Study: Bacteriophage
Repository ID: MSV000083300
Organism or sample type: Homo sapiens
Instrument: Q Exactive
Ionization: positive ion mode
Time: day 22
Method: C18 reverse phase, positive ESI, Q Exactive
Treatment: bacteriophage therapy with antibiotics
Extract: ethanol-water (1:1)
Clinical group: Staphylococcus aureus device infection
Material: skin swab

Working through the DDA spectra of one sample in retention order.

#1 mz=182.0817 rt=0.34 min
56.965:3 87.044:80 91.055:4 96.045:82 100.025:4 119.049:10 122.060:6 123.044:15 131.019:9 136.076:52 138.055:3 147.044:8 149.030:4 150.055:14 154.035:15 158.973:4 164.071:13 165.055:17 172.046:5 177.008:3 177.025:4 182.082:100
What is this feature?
The ion is C9H12NO3+. Estimated probability 1.00.
Structure candidates for C9H11NO3 [M+H]+, most likely first: 4-(4-oxo-1-pyridinyl)butanoic acid, O=C(O)CCCn1ccc(=O)cc1, p=0.06; 4-(2-oxo-1-pyridinyl)butanoic acid, O=C(O)CCCn1ccccc1=O, p=0.04; O=C([O-])CCC[n+]1cccc(O)c1 (in silico), p=0.04; other, p=0.86
Peak assignments: 182.082 precursor; 165.055 C9H9O3+ (NH3 lost); 164.071 C9H10NO2+ (H2O lost); 150.055 C8H8NO2+ (CH4O lost); 147.044 C9H7O2+ (H2O + NH3 lost); 136.076 C8H10NO+ (CH2O2 lost); 123.044 C7H7O2+ (C2H5NO lost); 122.060 C7H8NO+ (C2H4O2 lost); 119.049 C8H7O+ (CH5NO2 lost); 96.045 C5H6NO+ (C4H6O2 lost); 91.055 C7H7+ (C2H5NO3 lost); 87.044 C4H7O2+ (C5H5NO lost)

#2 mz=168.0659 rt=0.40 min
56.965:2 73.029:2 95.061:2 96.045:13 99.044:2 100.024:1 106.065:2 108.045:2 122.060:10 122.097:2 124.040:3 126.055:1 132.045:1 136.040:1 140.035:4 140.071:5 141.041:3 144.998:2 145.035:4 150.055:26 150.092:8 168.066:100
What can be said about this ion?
The ion is C8H10NO3+. Estimated probability 0.99.
Peak assignments: 168.066 precursor; 150.055 C8H8NO2+ (H2O lost); 140.071 C7H10NO2+ (CO lost); 140.035 C6H6NO3+ (C2H4 lost); 136.040 C7H6NO2+ (CH4O lost); 132.045 C8H6NO+ (2 H2O lost); 126.055 C6H8NO2+ (C2H2O lost); 124.040 C6H6NO2+ (C2H4O lost); 122.060 C7H8NO+ (CH2O2 lost); 108.045 C6H6NO+ (C2H4O2 lost); 106.065 C7H8N+ (CH2O3 lost); 99.044 C5H7O2+ (C3H3NO lost); 96.045 C5H6NO+ (C3H4O2 lost); 73.029 C3H5O2+ (C5H5NO lost)

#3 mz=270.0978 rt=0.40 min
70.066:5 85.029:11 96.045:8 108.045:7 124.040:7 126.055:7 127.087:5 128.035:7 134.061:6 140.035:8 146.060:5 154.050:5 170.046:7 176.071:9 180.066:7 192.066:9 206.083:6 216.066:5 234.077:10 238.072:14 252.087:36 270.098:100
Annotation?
The ion is C12H16NO6+. Estimated probability 0.99.
Peak assignments: 270.098 precursor; 252.087 C12H14NO5+ (H2O lost); 238.072 C11H12NO5+ (CH4O lost); 234.077 C12H12NO4+ (2 H2O lost); 216.066 C12H10NO3+ (3 H2O lost); 192.066 C10H10NO3+ (C2H6O3 lost); 180.066 C9H10NO3+ (C3H6O3 lost); 176.071 C10H10NO2+ (C2H6O4 lost); 170.046 C7H8NO4+; 154.050 C7H8NO3+; 146.060 C9H8NO+; 140.035 C6H6NO3+; 134.061 C8H8NO+; 128.035 C5H6NO3+; 126.055 C6H8NO2+; 124.040 C6H6NO2+; 108.045 C6H6NO+; 96.045 C5H6NO+; 85.029 C4H5O2+; 70.066 C4H8N+

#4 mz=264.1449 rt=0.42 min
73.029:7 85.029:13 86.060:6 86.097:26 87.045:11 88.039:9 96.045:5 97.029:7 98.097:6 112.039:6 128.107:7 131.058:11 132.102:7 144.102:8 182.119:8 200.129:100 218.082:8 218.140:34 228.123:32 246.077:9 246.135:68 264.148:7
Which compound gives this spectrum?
Likely formula C11H21NO6 ([M+H]+, ion C11H22NO6+). Likely class: Carboxylic acids and derivatives. Estimated probability 0.93.
Structure candidates for C11H21NO6 [M+H]+, most likely first: CC(C)CC(NCC(=O)C(O)C(O)CO)C(=O)O, p=0.19; CC(C)CC(NCC1(O)OCC(O)C1O)C(=O)O (in silico), p=0.06; other, p=0.75
Peak assignments: 264.148 precursor; 246.135 C11H20NO5+ (H2O lost); 228.123 C11H18NO4+ (2 H2O lost); 218.140 C10H20NO4+ (CH2O2 lost); 200.129 C10H18NO3+ (CH2O2 + H2O lost); 182.119 C10H16NO2+ (CH6O4 lost); 144.102 C7H14NO2+; 132.102 C6H14NO2+; 128.107 C7H14NO+; 112.039 C5H6NO2+; 98.097 C6H12N+; 97.029 C5H5O2+; 96.045 C5H6NO+; 88.039 C3H6NO2+; 87.045 C4H7O2+; 86.097 C5H12N+; 86.060 C4H8NO+; 85.029 C4H5O2+; 73.029 C3H5O2+

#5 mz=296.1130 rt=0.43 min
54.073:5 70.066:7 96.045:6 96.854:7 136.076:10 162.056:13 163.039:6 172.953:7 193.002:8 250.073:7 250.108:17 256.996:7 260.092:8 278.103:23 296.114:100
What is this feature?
The ion is C14H18NO6+. Estimated probability 0.99.
Peak assignments: 296.114 precursor; 278.103 C14H16NO5+ (H2O lost); 260.092 C14H14NO4+ (2 H2O lost); 250.108 C13H16NO4+ (CH2O2 lost); 163.039 C9H7O3+; 162.056 C9H8NO2+; 136.076 C8H10NO+; 96.045 C5H6NO+; 70.066 C4H8N+

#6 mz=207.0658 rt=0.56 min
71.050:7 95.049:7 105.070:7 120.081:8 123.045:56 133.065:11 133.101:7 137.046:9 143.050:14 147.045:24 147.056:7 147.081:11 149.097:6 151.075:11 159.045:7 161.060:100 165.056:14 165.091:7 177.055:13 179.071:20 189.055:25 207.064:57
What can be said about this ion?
The ion is C11H11O4+. Estimated probability 1.00.
Peak assignments: 207.064 precursor; 189.055 C11H9O3+ (H2O lost); 179.071 C10H11O3+ (CO lost); 177.055 C10H9O3+ (CH2O lost); 165.056 C9H9O3+ (C2H2O lost); 161.060 C10H9O2+ (CH2O2 lost); 159.045 C10H7O2+ (CH4O2 lost); 151.075 C9H11O2+ (C2O2 lost); 147.045 C9H7O2+ (C2H4O2 lost); 143.050 C10H7O+ (CH2O2 + H2O lost); 133.065 C9H9O+ (C2H2O3 lost); 123.045 C7H7O2+ (C4H4O2 lost); 105.070 C8H9+; 95.049 C6H7O+; 71.050 C4H7O+

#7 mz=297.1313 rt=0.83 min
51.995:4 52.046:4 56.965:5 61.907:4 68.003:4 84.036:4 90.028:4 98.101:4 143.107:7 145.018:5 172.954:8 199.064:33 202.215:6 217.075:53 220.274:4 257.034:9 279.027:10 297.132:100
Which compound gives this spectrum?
Unknown.

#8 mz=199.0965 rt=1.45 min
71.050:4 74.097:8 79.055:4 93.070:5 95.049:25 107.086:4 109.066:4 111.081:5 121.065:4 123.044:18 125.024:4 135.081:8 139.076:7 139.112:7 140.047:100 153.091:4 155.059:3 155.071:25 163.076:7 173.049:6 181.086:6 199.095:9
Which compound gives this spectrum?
Level 3: related to the [M+H]+ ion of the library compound, COc1cc(O)c(C(C)=O)cc1OC, with +H2 (+2.0157 Da). That gives C10H14O4 ([M+H]+). The formula is firmer than the structure.
Peak assignments: 199.095 precursor; 181.086 C10H13O3+ (H2O lost); 155.071 C8H11O3+ (C2H4O lost); 153.091 C9H13O2+ (CH2O2 lost); 140.047 C7H8O3+•; 125.024 C6H5O3+ (C4H10O lost); 123.044 C7H7O2+ (C3H8O2 lost); 95.049 C6H7O+

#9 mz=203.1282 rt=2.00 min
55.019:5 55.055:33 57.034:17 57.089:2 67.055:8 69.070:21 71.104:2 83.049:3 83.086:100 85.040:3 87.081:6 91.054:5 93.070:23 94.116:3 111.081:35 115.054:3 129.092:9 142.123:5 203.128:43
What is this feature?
The ion is C10H19O4+. Estimated probability 1.00.
Structure candidates, most likely first: O=C(CCCCCCO)OCC(O)CO as [M+H-H2O]+ (in silico), p=0.11; 2,3-dihydroxypropyl hept-4-enoate, CCC=CCCC(=O)OCC(O)CO as [M+H]+, p=0.04; other, p=0.85
Peak assignments: 203.128 precursor; 129.092 C7H13O2+ (C3H6O2 lost); 111.081 C7H11O+ (C3H8O3 lost); 93.070 C7H9+; 91.054 C7H7+; 87.081 C5H11O+; 83.086 C6H11+; 69.070 C5H9+; 67.055 C5H7+; 57.034 C3H5O+; 55.055 C4H7+; 55.019 C3H3O+

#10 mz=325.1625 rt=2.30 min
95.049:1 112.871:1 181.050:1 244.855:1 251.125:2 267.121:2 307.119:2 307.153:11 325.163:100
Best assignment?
Likely formula C15H26O6 ([M+Na]+, ion C15H26NaO6+). Estimated probability 0.94.
Peak assignments: 325.163 precursor; 307.153 C15H24NaO5+ (H2O lost); 267.121 C12H20NaO5+ (C3H6O lost); 251.125 C12H20NaO4+ (C3H6O2 lost); 95.049 C6H7O+

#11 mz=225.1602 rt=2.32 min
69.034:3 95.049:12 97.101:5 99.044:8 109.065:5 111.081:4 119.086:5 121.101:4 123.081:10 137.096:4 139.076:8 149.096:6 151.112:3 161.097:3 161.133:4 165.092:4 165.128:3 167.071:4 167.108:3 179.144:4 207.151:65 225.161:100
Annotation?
Likely formula C12H20N2O2 ([M+H]+, ion C12H21N2O2+). Estimated probability 0.98.
Peak assignments: 225.161 precursor; 207.151 C12H19N2O+ (H2O lost); 167.108 C10H15O2+ (C2H6N2 lost); 165.128 C11H17O+ (CH4N2O lost); 165.092 C10H13O2+ (C2H8N2 lost); 161.097 C11H13O+ (CH8N2O lost); 151.112 C10H15O+ (C2H6N2O lost); 149.096 C10H13O+ (C2H8N2O lost); 139.076 C8H11O2+ (C4H10N2 lost); 137.096 C9H13O+ (C3H8N2O lost); 123.081 C8H11O+; 121.101 C9H13+; 119.086 C9H11+; 111.081 C7H11O+; 109.065 C7H9O+; 99.044 C5H7O2+; 97.101 C7H13+; 95.049 C6H7O+; 69.034 C4H5O+

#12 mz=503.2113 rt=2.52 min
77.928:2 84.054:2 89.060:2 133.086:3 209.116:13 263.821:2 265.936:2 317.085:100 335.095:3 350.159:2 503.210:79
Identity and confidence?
The ion is C21H36NaO12+. Estimated probability 0.97.
Peak assignments: 503.210 precursor; 317.085 C11H18NaO9+; 209.116 C10H18NaO3+

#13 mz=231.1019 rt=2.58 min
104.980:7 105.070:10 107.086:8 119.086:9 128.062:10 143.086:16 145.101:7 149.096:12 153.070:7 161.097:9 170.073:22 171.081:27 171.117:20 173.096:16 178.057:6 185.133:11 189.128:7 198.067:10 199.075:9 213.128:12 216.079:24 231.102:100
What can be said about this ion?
The ion is C14H15O3+. Estimated probability 1.00.
Peak assignments: 231.102 precursor; 216.079 C13H12O3+•; 198.067 C13H10O2+•; 173.096 C12H13O+ (C2H2O2 lost); 171.081 C12H11O+ (C2H4O2 lost); 170.073 C12H10O+•; 161.097 C11H13O+ (C3H2O2 lost); 153.070 C12H9+ (C2H6O3 lost); 149.096 C10H13O+ (C4H2O2 lost); 145.101 C11H13+ (C3H2O3 lost); 143.086 C11H11+ (C3H4O3 lost); 128.062 C10H8+•; 119.086 C9H11+; 107.086 C8H11+; 105.070 C8H9+

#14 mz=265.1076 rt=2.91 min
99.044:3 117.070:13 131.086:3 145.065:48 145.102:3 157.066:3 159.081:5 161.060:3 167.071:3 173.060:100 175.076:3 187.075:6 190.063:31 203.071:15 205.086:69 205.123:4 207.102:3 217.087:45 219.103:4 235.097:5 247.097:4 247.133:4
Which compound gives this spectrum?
The ion is C14H17O5+. Estimated probability 1.00.
Peak assignments: 247.097 C14H15O4+ (H2O lost); 235.097 C13H15O4+ (CH2O lost); 217.087 C13H13O3+ (CH4O2 lost); 205.086 C12H13O3+ (C2H4O2 lost); 203.071 C12H11O3+ (C2H6O2 lost); 190.063 C11H10O3+•; 187.075 C12H11O2+ (C2H6O3 lost); 173.060 C11H9O2+ (C3H8O3 lost); 159.081 C11H11O+; 145.065 C10H9O+; 117.070 C9H9+

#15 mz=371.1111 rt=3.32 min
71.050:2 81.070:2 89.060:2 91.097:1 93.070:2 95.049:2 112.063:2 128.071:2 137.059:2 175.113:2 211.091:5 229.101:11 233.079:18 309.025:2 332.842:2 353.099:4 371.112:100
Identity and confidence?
Likely formula C18H20O7 ([M+Na]+, ion C18H20NaO7+). Estimated probability 0.92.
Peak assignments: 371.112 precursor; 233.079 C11H14NaO4+; 137.059 C8H9O2+; 95.049 C6H7O+; 93.070 C7H9+; 89.060 C4H9O2+; 81.070 C6H9+; 71.050 C4H7O+

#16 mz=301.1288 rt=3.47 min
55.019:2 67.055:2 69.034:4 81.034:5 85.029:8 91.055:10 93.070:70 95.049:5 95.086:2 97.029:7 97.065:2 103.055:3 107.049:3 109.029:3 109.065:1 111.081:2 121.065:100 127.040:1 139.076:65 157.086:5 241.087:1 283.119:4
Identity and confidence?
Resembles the [M+H-H2O]+ spectrum of Bartsioside (OCC1=CCC2C=COC(OC3OC(CO)C(O)C(O)C3O)C12, m/z 313.1282); the precursor differs by -C. Ion formula C14H21O7+. Treat the relationship as a lead only.
Peak assignments: 283.119 C14H19O6+ (H2O lost); 139.076 C8H11O2+; 121.065 C8H9O+; 111.081 C7H11O+; 109.065 C7H9O+; 107.049 C7H7O+; 103.055 C8H7+; 97.065 C6H9O+; 97.029 C5H5O2+; 95.086 C7H11+; 95.049 C6H7O+; 93.070 C7H9+; 91.055 C7H7+; 85.029 C4H5O2+; 81.034 C5H5O+; 69.034 C4H5O+; 67.055 C5H7+

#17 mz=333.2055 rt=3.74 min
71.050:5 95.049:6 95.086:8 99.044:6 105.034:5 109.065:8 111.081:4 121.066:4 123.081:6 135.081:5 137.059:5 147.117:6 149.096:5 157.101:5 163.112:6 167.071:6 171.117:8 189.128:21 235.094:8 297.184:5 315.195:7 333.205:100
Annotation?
The ion is C20H29O4+. Estimated probability 1.00.
Peak assignments: 333.205 precursor; 189.128 C13H17O+; 171.117 C13H15+; 167.071 C9H11O3+; 163.112 C11H15O+; 157.101 C12H13+; 149.096 C10H13O+; 147.117 C11H15+; 137.059 C8H9O2+; 135.081 C9H11O+; 123.081 C8H11O+; 121.066 C8H9O+; 111.081 C7H11O+; 109.065 C7H9O+; 105.034 C7H5O+; 99.044 C5H7O2+; 95.086 C7H11+; 95.049 C6H7O+; 71.050 C4H7O+

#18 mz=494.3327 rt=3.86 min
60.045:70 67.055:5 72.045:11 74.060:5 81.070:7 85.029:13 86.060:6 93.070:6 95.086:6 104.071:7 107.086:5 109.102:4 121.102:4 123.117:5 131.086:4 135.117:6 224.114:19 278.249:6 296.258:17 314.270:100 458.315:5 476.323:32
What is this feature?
Likely formula C24H47NO9 ([M+H]+, ion C24H48NO9+). Estimated probability 0.73.
Peak assignments: 476.323 C24H46NO8+ (H2O lost); 314.270 C18H36NO3+; 296.258 C18H34NO2+; 224.114 C8H18NO6+; 135.117 C10H15+; 131.086 C10H11+; 123.117 C9H15+; 121.102 C9H13+; 109.102 C8H13+; 107.086 C8H11+; 104.071 C4H10NO2+; 95.086 C7H11+; 93.070 C7H9+; 86.060 C4H8NO+; 85.029 C4H5O2+; 81.070 C6H9+; 74.060 C3H8NO+; 72.045 C3H6NO+; 67.055 C5H7+; 60.045 C2H6NO+

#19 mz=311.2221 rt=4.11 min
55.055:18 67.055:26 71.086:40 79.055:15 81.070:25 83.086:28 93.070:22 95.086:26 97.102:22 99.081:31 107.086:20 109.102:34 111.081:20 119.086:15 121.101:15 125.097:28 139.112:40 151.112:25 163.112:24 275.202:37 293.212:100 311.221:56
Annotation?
Unknown.

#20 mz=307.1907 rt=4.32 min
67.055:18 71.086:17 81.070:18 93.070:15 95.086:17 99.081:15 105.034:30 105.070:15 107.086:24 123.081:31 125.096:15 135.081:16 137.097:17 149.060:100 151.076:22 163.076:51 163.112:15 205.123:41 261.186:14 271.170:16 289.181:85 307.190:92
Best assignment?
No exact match. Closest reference: FA 18:2;O3 ([M+H-2H2O]+ 293.2111), shifted by +13.9793 (+O -H2). That gives C18H27O4+. The scaffold is a hypothesis.
Peak assignments: 307.190 precursor; 289.181 C18H25O3+ (H2O lost); 271.170 C18H23O2+ (2 H2O lost); 261.186 C17H25O2+ (CH2O2 lost); 163.112 C11H15O+; 163.076 C10H11O2+; 151.076 C9H11O2+; 149.060 C9H9O2+; 137.097 C9H13O+; 135.081 C9H11O+; 125.096 C8H13O+; 123.081 C8H11O+; 107.086 C8H11+; 105.070 C8H9+; 105.034 C7H5O+; 95.086 C7H11+; 93.070 C7H9+; 81.070 C6H9+; 67.055 C5H7+

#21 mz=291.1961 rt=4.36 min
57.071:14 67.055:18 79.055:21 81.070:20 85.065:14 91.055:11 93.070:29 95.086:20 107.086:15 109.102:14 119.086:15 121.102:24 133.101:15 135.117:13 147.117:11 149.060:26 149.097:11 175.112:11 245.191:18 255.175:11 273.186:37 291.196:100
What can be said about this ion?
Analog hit: FA 18:2;O3 | [M+H-2H2O]+ | delta -2.0157 | -H2. That gives C18H27O3+. The scaffold is a hypothesis.
Peak assignments: 291.196 precursor; 273.186 C18H25O2+ (H2O lost); 255.175 C18H23O+ (2 H2O lost); 245.191 C17H25O+ (CH2O2 lost); 149.097 C10H13O+; 147.117 C11H15+; 135.117 C10H15+; 133.101 C10H13+; 121.102 C9H13+; 119.086 C9H11+; 109.102 C8H13+; 107.086 C8H11+; 95.086 C7H11+; 93.070 C7H9+; 91.055 C7H7+; 81.070 C6H9+; 79.055 C6H7+; 67.055 C5H7+

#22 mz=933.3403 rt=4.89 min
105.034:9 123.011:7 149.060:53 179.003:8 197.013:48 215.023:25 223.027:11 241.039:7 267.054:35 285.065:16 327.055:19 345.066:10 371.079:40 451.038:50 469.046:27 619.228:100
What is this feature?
No annotation.

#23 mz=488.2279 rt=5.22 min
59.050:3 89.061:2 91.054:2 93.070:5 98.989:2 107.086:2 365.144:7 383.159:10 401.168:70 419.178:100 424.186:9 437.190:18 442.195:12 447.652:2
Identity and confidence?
No confident match or formula.

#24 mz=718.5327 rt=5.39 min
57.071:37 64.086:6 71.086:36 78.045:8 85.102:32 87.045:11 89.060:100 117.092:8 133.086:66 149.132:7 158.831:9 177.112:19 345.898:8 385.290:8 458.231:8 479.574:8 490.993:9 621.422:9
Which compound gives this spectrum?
Likely formula C35H72O13 ([M+NH4]+, ion C35H76NO13+). Estimated probability 0.95.
Structure candidates for C35H72O13 [M+NH4]+, most likely first: CCCCCCCCCCCOCCOCCOCCOCCOCCOCCOCCOCCOCCOCCOCCOCCO, p=0.48; other, p=0.52
Peak assignments: 385.290 C29H37+; 177.112 C8H17O4+; 133.086 C6H13O3+; 117.092 C6H13O2+; 89.060 C4H9O2+; 87.045 C4H7O2+; 85.102 C6H13+; 71.086 C5H11+; 57.071 C4H9+

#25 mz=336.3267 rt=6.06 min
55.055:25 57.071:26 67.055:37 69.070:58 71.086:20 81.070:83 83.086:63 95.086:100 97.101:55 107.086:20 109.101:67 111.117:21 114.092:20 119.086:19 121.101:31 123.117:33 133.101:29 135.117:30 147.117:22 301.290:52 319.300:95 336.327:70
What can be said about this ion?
Likely formula C22H41NO ([M+H]+, ion C22H42NO+). Estimated probability 0.94.
Peak assignments: 336.327 precursor; 319.300 C22H39O+ (NH3 lost); 301.290 C22H37+ (H2O + NH3 lost); 147.117 C11H15+; 135.117 C10H15+; 133.101 C10H13+; 123.117 C9H15+; 121.101 C9H13+; 119.086 C9H11+; 114.092 C6H12NO+; 111.117 C8H15+; 109.101 C8H13+; 107.086 C8H11+; 97.101 C7H13+; 95.086 C7H11+; 83.086 C6H11+; 81.070 C6H9+; 71.086 C5H11+; 69.070 C5H9+; 67.055 C5H7+; 57.071 C4H9+; 55.055 C4H7+
